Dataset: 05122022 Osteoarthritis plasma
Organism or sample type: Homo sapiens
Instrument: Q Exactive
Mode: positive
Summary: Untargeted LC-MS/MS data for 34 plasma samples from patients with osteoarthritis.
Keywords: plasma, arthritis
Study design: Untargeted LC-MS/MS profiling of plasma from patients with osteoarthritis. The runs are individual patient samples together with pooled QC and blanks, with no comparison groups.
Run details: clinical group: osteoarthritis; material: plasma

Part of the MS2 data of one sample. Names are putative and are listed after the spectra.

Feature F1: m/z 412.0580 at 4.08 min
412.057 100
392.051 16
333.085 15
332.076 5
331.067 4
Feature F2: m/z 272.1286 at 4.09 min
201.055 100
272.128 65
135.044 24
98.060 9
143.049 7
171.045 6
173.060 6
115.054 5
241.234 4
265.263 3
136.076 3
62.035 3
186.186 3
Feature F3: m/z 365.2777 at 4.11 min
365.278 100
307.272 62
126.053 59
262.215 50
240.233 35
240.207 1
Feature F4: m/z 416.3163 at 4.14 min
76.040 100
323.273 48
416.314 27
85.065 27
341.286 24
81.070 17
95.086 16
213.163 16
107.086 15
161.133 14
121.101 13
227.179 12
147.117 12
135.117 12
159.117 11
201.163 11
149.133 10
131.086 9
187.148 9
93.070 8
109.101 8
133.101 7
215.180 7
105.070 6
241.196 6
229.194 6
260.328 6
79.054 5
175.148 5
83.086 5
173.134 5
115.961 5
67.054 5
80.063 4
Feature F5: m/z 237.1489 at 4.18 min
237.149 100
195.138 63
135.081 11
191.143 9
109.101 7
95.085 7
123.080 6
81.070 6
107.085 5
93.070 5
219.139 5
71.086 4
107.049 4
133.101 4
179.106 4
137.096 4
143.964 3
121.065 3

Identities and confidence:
F1 (412.0580): Likely formula C17H12F3N3O4S ([M+H]+, ion C17H13F3N3O4S+).
Structure candidates for C17H12F3N3O4S [M+H]+, most likely first: Carboxylic acid celecoxib, NS(=O)(=O)c1ccc(-n2nc(C(F)(F)F)cc2-c2ccc(C(=O)O)cc2)cc1 (45%) | NS(=O)(=O)c1ccc(-n2nc(C(F)(F)F)cc2-c2ccc3c(c2)OCO3)cc1 (33%) | none of these (22%)
F2 (272.1286): [M+H]+ of C16H17NO3. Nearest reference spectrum Piperyline, O=C(C=CC=Cc1ccc2c(c1)OCO2)N1CCCC1; the fit is partial, so an isomer is as likely. Compound class: Organoheterocyclic compounds / Benzodioxoles.
F3 (365.2777): Lauramidopropyl betaine, CCCCCCCCCCCC(=O)NCCC[N+](C)(C)CC(=O)[O-] or a close isomer (C19H38N2O3, [M+Na]+). Class: Carboxylic acids and derivatives.
Structure candidates for C19H38N2O3 [M+Na]+, most likely first: Lauramidopropyl betaine, CCCCCCCCCCCC(=O)NCCC[N+](C)(C)CC(=O)[O-] (94%) | none of these (6%)
F4 (416.3163): Composition C26H42NO3+; not identified further. Class: Steroids and steroid derivatives.
F5 (237.1489): Composition C14H21O3+; not identified further.
